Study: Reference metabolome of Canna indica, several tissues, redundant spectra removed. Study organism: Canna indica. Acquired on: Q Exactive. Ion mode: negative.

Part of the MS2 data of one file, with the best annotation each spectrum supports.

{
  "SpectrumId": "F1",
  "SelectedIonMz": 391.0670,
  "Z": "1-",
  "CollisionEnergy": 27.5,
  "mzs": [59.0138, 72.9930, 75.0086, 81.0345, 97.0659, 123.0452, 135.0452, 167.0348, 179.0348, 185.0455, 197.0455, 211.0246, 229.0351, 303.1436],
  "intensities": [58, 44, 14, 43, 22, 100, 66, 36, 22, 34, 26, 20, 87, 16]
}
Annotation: Likely formula C18H16O10 ([M-H]-, ion C18H15O10-). Confidence 0.95.
Assigned peaks: 59.0138: C2H3O2- | 72.9930: C2HO3- | 75.0086: C2H3O3- | 81.0345: C5H5O- | 97.0659: C6H9O- | 123.0452: C7H7O2- | 135.0452: C8H7O2- | 167.0348: C8H7O4- | 179.0348: C9H7O4- | 185.0455: C8H9O5- | 197.0455: C9H9O5- | 211.0246: C9H7O6-

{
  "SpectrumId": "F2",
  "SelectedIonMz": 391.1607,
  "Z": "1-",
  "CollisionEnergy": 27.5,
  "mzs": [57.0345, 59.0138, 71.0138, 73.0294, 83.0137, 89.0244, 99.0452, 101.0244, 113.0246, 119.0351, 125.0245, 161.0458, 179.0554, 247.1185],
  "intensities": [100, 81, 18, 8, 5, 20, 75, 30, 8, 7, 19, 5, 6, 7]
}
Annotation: Likely formula C17H28O10 ([M-H]-, ion C17H27O10-). Likely class: Saccharolipids. Confidence 0.99.
Assigned peaks: 57.0345: C3H5O- | 59.0138: C2H3O2- | 71.0138: C3H3O2- | 73.0294: C3H5O2- | 83.0137: C4H3O2- | 89.0244: C3H5O3- | 99.0452: C5H7O2- | 101.0244: C4H5O3- | 113.0246: C5H5O3- | 119.0351: C4H7O4- | 125.0245: C6H5O3- | 161.0458: C6H9O5-
Chance of each structure for C17H28O10 [M-H]-: CC(C)=CCOC1OC(COC(=O)CC(C)(O)CC(=O)O)C(O)C(O)C1O (in silico), p=8% | C=CC(C)(C)OC1OC(COC(=O)CC(C)(O)CC(=O)O)C(O)C(O)C1O (in silico), p=7% | not listed, p=85%

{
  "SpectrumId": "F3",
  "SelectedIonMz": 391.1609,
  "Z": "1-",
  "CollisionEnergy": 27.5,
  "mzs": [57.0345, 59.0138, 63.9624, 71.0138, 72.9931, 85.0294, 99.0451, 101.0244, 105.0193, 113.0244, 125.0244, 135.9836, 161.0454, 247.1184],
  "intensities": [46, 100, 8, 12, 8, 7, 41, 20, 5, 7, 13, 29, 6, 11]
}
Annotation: Likely formula C17H28O10 ([M-H]-, ion C17H27O10-). Confidence 0.96.
Assigned peaks: 57.0345: C3H5O- | 59.0138: C2H3O2- | 71.0138: C3H3O2- | 72.9931: C2HO3- | 85.0294: C4H5O2- | 99.0451: C5H7O2- | 101.0244: C4H5O3- | 105.0193: C3H5O4- | 113.0244: C5H5O3- | 125.0244: C6H5O3- | 161.0454: C6H9O5-
Chance of each structure for C17H28O10 [M-H]-: CC(C)=CCOC1OC(COC(=O)CC(C)(O)CC(=O)O)C(O)C(O)C1O (in silico), p=8% | C=CC(C)(C)OC1OC(COC(=O)CC(C)(O)CC(=O)O)C(O)C(O)C1O (in silico), p=7% | not listed, p=85%

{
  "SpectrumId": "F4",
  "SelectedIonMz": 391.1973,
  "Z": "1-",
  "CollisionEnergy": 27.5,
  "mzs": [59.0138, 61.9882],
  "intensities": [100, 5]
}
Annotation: Best formula C16H28O7 as [M+CH3COO]-; not identified further.
Assigned peaks: 59.0138: C2H3O2-

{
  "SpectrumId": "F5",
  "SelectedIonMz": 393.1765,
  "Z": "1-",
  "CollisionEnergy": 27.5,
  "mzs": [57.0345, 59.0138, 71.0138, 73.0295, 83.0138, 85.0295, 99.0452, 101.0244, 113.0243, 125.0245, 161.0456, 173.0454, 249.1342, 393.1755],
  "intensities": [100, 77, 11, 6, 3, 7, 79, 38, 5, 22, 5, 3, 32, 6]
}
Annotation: Ion formula C17H29O10-; adduct and structure open. Confidence 1.00.
Assigned peaks: 57.0345: C3H5O- | 59.0138: C2H3O2- | 71.0138: C3H3O2- | 73.0295: C3H5O2- | 85.0295: C4H5O2- | 99.0452: C5H7O2- | 101.0244: C4H5O3- | 113.0243: C5H5O3- | 125.0245: C6H5O3- | 161.0456: C6H9O5- | 393.1755: C17H29O10- precursor

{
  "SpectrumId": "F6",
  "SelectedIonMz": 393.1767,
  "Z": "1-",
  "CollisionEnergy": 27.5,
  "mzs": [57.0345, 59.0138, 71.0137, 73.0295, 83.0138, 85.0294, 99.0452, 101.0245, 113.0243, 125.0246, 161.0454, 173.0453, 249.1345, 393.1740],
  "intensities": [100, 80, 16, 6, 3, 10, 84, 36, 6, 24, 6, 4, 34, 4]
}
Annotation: Ion formula C17H29O10-; adduct and structure open. Likely class: Saccharolipids. Confidence 1.00.
Assigned peaks: 57.0345: C3H5O- | 59.0138: C2H3O2- | 71.0137: C3H3O2- | 73.0295: C3H5O2- | 85.0294: C4H5O2- | 99.0452: C5H7O2- | 101.0245: C4H5O3- | 113.0243: C5H5O3- | 125.0246: C6H5O3- | 161.0454: C6H9O5- | 173.0453: C7H9O5- | 249.1345: C11H21O6- | 393.1740: C17H29O10- precursor

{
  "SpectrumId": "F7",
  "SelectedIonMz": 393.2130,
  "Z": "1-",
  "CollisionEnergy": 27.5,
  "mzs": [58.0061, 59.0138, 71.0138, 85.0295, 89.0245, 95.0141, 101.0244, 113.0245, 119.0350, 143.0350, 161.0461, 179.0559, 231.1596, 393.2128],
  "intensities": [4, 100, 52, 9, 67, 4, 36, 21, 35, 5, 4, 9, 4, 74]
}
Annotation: Ion formula C18H33O9-; adduct and structure open. Confidence 0.98.
Assigned peaks: 59.0138: C2H3O2- | 71.0138: C3H3O2- | 85.0295: C4H5O2- | 89.0245: C3H5O3- | 101.0244: C4H5O3- | 113.0245: C5H5O3- | 119.0350: C4H7O4- | 143.0350: C6H7O4- | 179.0559: C6H11O6- | 393.2128: C18H33O9- precursor

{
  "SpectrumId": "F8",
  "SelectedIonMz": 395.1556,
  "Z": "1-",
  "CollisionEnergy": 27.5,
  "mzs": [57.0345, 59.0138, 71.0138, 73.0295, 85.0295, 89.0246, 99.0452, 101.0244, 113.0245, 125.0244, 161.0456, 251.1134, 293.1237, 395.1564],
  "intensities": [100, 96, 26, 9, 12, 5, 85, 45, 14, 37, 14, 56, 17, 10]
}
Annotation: Likely formula C16H28O11 ([M-H]-, ion C16H27O11-). Confidence 0.99.
Assigned peaks: 57.0345: C3H5O- | 59.0138: C2H3O2- | 71.0138: C3H3O2- | 73.0295: C3H5O2- | 85.0295: C4H5O2- | 89.0246: C3H5O3- | 99.0452: C5H7O2- | 101.0244: C4H5O3- | 113.0245: C5H5O3- | 125.0244: C6H5O3- | 161.0456: C6H9O5- | 395.1564: C16H27O11- precursor
Chance of each structure for C16H28O11 [M-H]-: CC(O)C(C)OC1OC(COC(=O)CC(C)(O)CC(=O)O)C(O)C(O)C1O (in silico), p=12% | not listed, p=88%

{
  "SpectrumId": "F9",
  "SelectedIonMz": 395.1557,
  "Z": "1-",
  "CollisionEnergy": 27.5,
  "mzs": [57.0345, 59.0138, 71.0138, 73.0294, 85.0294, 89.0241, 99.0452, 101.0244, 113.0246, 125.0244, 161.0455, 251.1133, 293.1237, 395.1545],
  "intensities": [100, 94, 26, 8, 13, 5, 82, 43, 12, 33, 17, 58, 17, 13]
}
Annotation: Likely formula C16H28O11 ([M-H]-, ion C16H27O11-). Confidence 0.99.
Assigned peaks: 57.0345: C3H5O- | 59.0138: C2H3O2- | 71.0138: C3H3O2- | 73.0294: C3H5O2- | 85.0294: C4H5O2- | 89.0241: C3H5O3- | 99.0452: C5H7O2- | 101.0244: C4H5O3- | 113.0246: C5H5O3- | 125.0244: C6H5O3- | 161.0455: C6H9O5- | 395.1545: C16H27O11- precursor
Chance of each structure for C16H28O11 [M-H]-: CC(O)C(C)OC1OC(COC(=O)CC(C)(O)CC(=O)O)C(O)C(O)C1O (in silico), p=12% | not listed, p=88%

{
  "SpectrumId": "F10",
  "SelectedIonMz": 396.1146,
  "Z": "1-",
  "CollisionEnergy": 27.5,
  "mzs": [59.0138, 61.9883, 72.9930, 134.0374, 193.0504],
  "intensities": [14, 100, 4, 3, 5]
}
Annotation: Formula only (level 4): ion C14H22NO12-; adduct uncertain.
Assigned peaks: 59.0138: C2H3O2- | 193.0504: C10H9O4-

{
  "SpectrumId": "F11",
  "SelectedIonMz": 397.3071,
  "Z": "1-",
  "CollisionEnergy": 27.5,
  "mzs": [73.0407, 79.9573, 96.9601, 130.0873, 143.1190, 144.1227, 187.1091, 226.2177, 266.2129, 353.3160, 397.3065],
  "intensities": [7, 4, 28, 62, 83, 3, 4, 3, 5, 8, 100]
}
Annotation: Likely formula C22H42N2O4 ([M-H]-, ion C22H41N2O4-). Confidence 0.97.
Assigned peaks: 73.0407: C2H5N2O- | 130.0873: C6H12NO2- | 143.1190: C7H15N2O- | 187.1091: C8H15N2O3- | 266.2129: C16H28NO2- | 397.3065: C22H41N2O4- precursor

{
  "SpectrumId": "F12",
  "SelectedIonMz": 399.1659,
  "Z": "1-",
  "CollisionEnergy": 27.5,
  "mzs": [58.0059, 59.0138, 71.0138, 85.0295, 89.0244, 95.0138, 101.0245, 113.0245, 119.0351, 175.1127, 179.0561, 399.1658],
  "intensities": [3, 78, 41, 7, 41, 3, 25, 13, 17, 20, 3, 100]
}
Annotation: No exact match. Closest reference: 12:4+3O fatty acyl hexoside, O=C(O)CC1CCC(=O)C1CC=CCCOC1OC(CO)C(O)C(O)C1O ([M-H]- 387.1661), shifted by +12.0000 (+C). (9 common, 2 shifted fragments) So [M-H]- of C19H28O9.
Assigned peaks: 59.0138: C2H3O2- | 71.0138: C3H3O2- | 85.0295: C4H5O2- | 89.0244: C3H5O3- | 95.0138: C5H3O2- | 101.0245: C4H5O3- | 113.0245: C5H5O3- | 119.0351: C4H7O4- | 175.1127: C12H15O- | 399.1658: C19H27O9- precursor

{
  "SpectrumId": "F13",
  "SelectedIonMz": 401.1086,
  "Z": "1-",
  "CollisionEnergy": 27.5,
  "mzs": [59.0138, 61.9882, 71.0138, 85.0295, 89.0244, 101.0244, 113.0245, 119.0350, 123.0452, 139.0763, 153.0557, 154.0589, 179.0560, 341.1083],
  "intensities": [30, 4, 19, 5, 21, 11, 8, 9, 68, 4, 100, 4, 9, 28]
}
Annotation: Likely formula C17H22O11 ([M-H]-, ion C17H21O11-). Confidence 0.98.
Assigned peaks: 59.0138: C2H3O2- | 71.0138: C3H3O2- | 85.0295: C4H5O2- | 89.0244: C3H5O3- | 101.0244: C4H5O3- | 113.0245: C5H5O3- | 119.0350: C4H7O4- | 123.0452: C7H7O2- | 153.0557: C8H9O3- | 179.0560: C6H11O6-
Chance of each structure for C17H22O11 [M-H]-: O=C(O)CC(=O)OCC1OC(Oc2ccc(CCO)cc2O)C(O)C(O)C1O (in silico), p=9% | O=C(O)CC(=O)OCC1OC(Oc2cc(CCO)ccc2O)C(O)C(O)C1O (in silico), p=3% | not listed, p=88%

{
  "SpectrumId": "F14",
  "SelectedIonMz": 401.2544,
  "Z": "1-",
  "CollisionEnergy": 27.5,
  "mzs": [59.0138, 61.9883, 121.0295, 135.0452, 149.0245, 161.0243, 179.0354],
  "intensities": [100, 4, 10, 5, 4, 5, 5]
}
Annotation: Ion formula C21H37O7-; adduct and structure open. Confidence 0.98.
Assigned peaks: 59.0138: C2H3O2- | 121.0295: C7H5O2- | 135.0452: C8H7O2- | 149.0245: C8H5O3- | 161.0243: C9H5O3- | 179.0354: C9H7O4-

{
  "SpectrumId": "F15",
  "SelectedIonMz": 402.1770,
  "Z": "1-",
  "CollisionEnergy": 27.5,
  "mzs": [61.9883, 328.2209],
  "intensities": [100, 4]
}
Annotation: Precursor ion composition C18H28NO9-; no structure assigned.

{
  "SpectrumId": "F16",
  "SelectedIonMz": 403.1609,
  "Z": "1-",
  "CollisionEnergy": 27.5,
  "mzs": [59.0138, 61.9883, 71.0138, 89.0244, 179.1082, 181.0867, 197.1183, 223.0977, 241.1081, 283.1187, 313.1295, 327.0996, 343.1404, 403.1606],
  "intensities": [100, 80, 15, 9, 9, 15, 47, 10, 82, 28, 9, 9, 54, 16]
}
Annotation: Ion formula C18H27O10-; adduct and structure open. Confidence 1.00.
Assigned peaks: 59.0138: C2H3O2- | 71.0138: C3H3O2- | 89.0244: C3H5O3- | 179.1082: C11H15O2- | 181.0867: C10H13O3- | 197.1183: C11H17O3- | 223.0977: C12H15O4- | 241.1081: C12H17O5- | 313.1295: C15H21O7- | 343.1404: C16H23O8- | 403.1606: C18H27O10- precursor

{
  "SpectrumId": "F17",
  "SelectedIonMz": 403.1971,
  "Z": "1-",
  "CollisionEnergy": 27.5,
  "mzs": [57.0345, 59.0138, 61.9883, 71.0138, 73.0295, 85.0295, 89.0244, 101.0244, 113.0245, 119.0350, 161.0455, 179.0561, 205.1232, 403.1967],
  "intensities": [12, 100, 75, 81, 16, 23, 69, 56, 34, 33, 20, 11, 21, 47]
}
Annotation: Ion formula C19H31O9-; adduct and structure open. Confidence 1.00.
Assigned peaks: 57.0345: C3H5O- | 59.0138: C2H3O2- | 71.0138: C3H3O2- | 73.0295: C3H5O2- | 85.0295: C4H5O2- | 89.0244: C3H5O3- | 101.0244: C4H5O3- | 113.0245: C5H5O3- | 119.0350: C4H7O4- | 161.0455: C6H9O5- | 179.0561: C6H11O6- | 205.1232: C13H17O2- | 403.1967: C19H31O9- precursor

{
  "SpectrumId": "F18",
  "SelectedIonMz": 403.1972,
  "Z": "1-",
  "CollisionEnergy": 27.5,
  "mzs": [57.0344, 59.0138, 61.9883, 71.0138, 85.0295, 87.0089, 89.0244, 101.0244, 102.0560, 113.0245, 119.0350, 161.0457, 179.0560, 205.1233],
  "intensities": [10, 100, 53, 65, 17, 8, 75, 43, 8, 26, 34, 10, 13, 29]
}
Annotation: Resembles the [M-H]- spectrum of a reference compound (CC1=C(COC2OC(CO)C(O)C(O)C2O)C(C(CO)C(=O)O)CC1, m/z 361.1504); the precursor differs by +C3H6. (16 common, 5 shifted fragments) Likely C19H32O9, observed as [M-H]-. The scaffold is a hypothesis.
Assigned peaks: 57.0344: C3H5O- | 59.0138: C2H3O2- | 71.0138: C3H3O2- | 85.0295: C4H5O2- | 87.0089: C3H3O3- | 89.0244: C3H5O3- | 101.0244: C4H5O3- | 113.0245: C5H5O3- | 119.0350: C4H7O4- | 161.0457: C6H9O5- | 179.0560: C6H11O6- | 205.1233: C13H17O2-

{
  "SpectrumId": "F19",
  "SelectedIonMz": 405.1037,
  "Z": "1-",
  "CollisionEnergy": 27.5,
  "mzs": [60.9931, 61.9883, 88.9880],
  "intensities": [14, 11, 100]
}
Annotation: Ion formula C16H21O12-; adduct and structure open. Confidence 0.98.
Assigned peaks: 60.9931: CHO3- | 88.9880: C2HO4-

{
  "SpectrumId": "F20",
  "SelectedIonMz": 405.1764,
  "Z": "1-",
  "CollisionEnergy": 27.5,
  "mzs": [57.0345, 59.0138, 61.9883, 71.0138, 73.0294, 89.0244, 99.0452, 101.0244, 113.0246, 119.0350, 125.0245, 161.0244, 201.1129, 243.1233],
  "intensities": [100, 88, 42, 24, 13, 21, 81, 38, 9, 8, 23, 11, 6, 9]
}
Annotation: Ion formula C18H29O10-; adduct and structure open. Confidence 1.00.
Assigned peaks: 57.0345: C3H5O- | 59.0138: C2H3O2- | 71.0138: C3H3O2- | 73.0294: C3H5O2- | 89.0244: C3H5O3- | 99.0452: C5H7O2- | 101.0244: C4H5O3- | 113.0246: C5H5O3- | 119.0350: C4H7O4- | 125.0245: C6H5O3- | 161.0244: C9H5O3-

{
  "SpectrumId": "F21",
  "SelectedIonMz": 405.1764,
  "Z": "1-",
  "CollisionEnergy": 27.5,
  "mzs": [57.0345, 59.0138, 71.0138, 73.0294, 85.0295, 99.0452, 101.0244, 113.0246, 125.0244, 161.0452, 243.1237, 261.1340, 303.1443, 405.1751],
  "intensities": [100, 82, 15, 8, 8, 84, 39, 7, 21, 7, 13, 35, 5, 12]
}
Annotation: Likely formula C18H30O10 ([M-H]-, ion C18H29O10-). Confidence 0.97.
Assigned peaks: 57.0345: C3H5O- | 59.0138: C2H3O2- | 71.0138: C3H3O2- | 73.0294: C3H5O2- | 85.0295: C4H5O2- | 99.0452: C5H7O2- | 101.0244: C4H5O3- | 113.0246: C5H5O3- | 125.0244: C6H5O3- | 161.0452: C6H9O5- | 243.1237: C12H19O5- | 405.1751: C18H29O10- precursor

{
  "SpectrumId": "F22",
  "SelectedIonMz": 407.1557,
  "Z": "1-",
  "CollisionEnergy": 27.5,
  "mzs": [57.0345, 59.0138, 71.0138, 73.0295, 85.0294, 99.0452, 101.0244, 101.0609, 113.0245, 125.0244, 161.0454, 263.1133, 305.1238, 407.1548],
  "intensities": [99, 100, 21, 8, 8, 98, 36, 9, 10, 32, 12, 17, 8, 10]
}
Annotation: Likely formula C17H28O11 ([M-H]-, ion C17H27O11-). Confidence 0.99.
Assigned peaks: 57.0345: C3H5O- | 59.0138: C2H3O2- | 71.0138: C3H3O2- | 73.0295: C3H5O2- | 85.0294: C4H5O2- | 99.0452: C5H7O2- | 101.0244: C4H5O3- | 101.0609: C5H9O2- | 113.0245: C5H5O3- | 125.0244: C6H5O3- | 161.0454: C6H9O5- | 407.1548: C17H27O11- precursor

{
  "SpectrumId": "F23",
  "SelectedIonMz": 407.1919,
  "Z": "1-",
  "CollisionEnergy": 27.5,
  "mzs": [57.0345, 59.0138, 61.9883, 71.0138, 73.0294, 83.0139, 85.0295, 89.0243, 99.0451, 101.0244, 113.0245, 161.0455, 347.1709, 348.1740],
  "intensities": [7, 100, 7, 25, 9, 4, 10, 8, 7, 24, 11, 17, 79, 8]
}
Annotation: Ion formula C18H31O10-; adduct and structure open. Confidence 1.00.
Assigned peaks: 57.0345: C3H5O- | 59.0138: C2H3O2- | 71.0138: C3H3O2- | 73.0294: C3H5O2- | 83.0139: C4H3O2- | 85.0295: C4H5O2- | 89.0243: C3H5O3- | 99.0451: C5H7O2- | 101.0244: C4H5O3- | 113.0245: C5H5O3- | 161.0455: C6H9O5-

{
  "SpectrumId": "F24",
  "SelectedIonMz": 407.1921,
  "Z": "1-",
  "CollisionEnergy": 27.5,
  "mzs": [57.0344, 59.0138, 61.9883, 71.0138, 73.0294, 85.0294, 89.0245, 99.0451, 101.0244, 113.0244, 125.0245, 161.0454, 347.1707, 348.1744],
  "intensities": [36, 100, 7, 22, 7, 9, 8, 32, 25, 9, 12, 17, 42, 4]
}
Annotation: Ion formula C18H31O10-; adduct and structure open. Confidence 1.00.
Assigned peaks: 57.0344: C3H5O- | 59.0138: C2H3O2- | 71.0138: C3H3O2- | 73.0294: C3H5O2- | 85.0294: C4H5O2- | 89.0245: C3H5O3- | 99.0451: C5H7O2- | 101.0244: C4H5O3- | 113.0244: C5H5O3- | 125.0245: C6H5O3- | 161.0454: C6H9O5-

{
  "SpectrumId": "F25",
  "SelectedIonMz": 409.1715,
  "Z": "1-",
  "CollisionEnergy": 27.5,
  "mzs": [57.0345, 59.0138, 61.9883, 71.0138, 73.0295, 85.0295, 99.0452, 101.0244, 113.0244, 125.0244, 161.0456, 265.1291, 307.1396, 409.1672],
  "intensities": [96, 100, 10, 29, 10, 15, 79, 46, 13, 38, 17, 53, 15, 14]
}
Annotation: Likely formula C17H30O11 ([M-H]-, ion C17H29O11-). Confidence 0.99.
Assigned peaks: 57.0345: C3H5O- | 59.0138: C2H3O2- | 71.0138: C3H3O2- | 73.0295: C3H5O2- | 85.0295: C4H5O2- | 99.0452: C5H7O2- | 101.0244: C4H5O3- | 113.0244: C5H5O3- | 125.0244: C6H5O3- | 161.0456: C6H9O5-

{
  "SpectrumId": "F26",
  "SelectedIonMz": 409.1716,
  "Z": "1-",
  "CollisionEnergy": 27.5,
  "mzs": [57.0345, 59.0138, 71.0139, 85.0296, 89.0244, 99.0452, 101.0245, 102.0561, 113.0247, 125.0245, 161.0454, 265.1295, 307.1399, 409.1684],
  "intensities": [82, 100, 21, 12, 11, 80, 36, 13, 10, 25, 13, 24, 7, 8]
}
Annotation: Likely formula C17H30O11 ([M-H]-, ion C17H29O11-). Confidence 0.98.
Assigned peaks: 57.0345: C3H5O- | 59.0138: C2H3O2- | 71.0139: C3H3O2- | 85.0296: C4H5O2- | 89.0244: C3H5O3- | 99.0452: C5H7O2- | 101.0245: C4H5O3- | 113.0247: C5H5O3- | 125.0245: C6H5O3- | 161.0454: C6H9O5- | 265.1295: C11H21O7- | 409.1684: C17H29O11- precursor

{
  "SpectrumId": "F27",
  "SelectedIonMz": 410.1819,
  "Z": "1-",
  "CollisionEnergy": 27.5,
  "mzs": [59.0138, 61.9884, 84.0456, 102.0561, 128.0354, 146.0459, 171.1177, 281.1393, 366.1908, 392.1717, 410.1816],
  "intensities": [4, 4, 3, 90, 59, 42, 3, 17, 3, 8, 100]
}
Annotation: Likely formula C20H29NO8 ([M-H]-, ion C20H28NO8-). Confidence 0.98.
Assigned peaks: 59.0138: C2H3O2- | 102.0561: C4H8NO2- | 128.0354: C5H6NO3- | 146.0459: C5H8NO4- | 392.1717: C20H26NO7- | 410.1816: C20H28NO8- precursor
Chance of each structure for C20H29NO8 [M-H]-: CC(C=CC1(O)C2(C)COC1(C)CC(O)C2)=CC(=O)NC(CCC(=O)O)C(=O)O (in silico), p=11% | not listed, p=89%

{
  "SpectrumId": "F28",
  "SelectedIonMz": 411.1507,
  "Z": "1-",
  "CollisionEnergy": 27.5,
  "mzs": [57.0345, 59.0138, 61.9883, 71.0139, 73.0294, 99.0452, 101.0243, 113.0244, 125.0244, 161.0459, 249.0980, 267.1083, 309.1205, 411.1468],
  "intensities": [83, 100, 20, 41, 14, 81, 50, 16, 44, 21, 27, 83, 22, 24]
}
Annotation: Ion formula C16H27O12-; adduct and structure open. Confidence 1.00.
Assigned peaks: 57.0345: C3H5O- | 59.0138: C2H3O2- | 71.0139: C3H3O2- | 73.0294: C3H5O2- | 99.0452: C5H7O2- | 101.0243: C4H5O3- | 113.0244: C5H5O3- | 125.0244: C6H5O3- | 161.0459: C6H9O5- | 249.0980: C10H17O7- | 309.1205: C12H21O9-

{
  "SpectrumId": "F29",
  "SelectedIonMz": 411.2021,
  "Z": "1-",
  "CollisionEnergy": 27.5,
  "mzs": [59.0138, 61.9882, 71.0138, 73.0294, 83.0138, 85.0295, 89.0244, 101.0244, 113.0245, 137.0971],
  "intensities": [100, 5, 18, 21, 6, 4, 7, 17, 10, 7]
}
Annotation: Likely formula C21H32O8 ([M-H]-, ion C21H31O8-). Confidence 0.97.
Assigned peaks: 59.0138: C2H3O2- | 71.0138: C3H3O2- | 73.0294: C3H5O2- | 83.0138: C4H3O2- | 89.0244: C3H5O3- | 101.0244: C4H5O3- | 113.0245: C5H5O3- | 137.0971: C9H13O-
Chance of each structure for C21H32O8 [M-H]-: CC(=O)OCC1OC(OC(C)C=CC2C(C)=CC(=O)CC2(C)C)C(O)C(O)C1O, p=29% | CC(=O)OC1C(OC(C)C=CC2C(C)=CC(=O)CC2(C)C)OC(CO)C(O)C1O (in silico), p=3% | not listed, p=68%

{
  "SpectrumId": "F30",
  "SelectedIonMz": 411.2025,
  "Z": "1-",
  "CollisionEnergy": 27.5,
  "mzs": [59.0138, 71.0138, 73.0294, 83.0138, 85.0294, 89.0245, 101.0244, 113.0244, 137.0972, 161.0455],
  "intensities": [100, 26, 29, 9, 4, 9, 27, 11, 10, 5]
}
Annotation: Likely formula C21H32O8 ([M-H]-, ion C21H31O8-). Confidence 0.97.
Assigned peaks: 59.0138: C2H3O2- | 71.0138: C3H3O2- | 73.0294: C3H5O2- | 83.0138: C4H3O2- | 89.0245: C3H5O3- | 101.0244: C4H5O3- | 113.0244: C5H5O3- | 137.0972: C9H13O- | 161.0455: C6H9O5-
Chance of each structure for C21H32O8 [M-H]-: CC(=O)OCC1OC(OC(C)C=CC2C(C)=CC(=O)CC2(C)C)C(O)C(O)C1O, p=29% | CC(=O)OC1C(OC(C)C=CC2C(C)=CC(=O)CC2(C)C)OC(CO)C(O)C1O (in silico), p=3% | not listed, p=68%

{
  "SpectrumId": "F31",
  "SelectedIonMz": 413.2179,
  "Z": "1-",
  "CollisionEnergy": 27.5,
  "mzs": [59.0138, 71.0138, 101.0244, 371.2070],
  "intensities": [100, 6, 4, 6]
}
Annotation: Ion formula C21H33O8-; adduct and structure open. Confidence 1.00.
Assigned peaks: 59.0138: C2H3O2- | 71.0138: C3H3O2- | 101.0244: C4H5O3-

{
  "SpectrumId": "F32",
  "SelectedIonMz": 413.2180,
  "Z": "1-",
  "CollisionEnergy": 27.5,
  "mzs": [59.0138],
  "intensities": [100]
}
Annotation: Ion formula C21H33O8-; adduct and structure open. Confidence 1.00.
Assigned peaks: 59.0138: C2H3O2-

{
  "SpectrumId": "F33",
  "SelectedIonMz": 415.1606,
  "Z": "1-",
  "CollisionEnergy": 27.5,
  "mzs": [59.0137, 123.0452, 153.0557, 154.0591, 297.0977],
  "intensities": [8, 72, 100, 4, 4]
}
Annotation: Likely formula C19H28O10 ([M-H]-, ion C19H27O10-). Confidence 0.96.
Assigned peaks: 59.0137: C2H3O2- | 123.0452: C7H7O2- | 153.0557: C8H9O3-
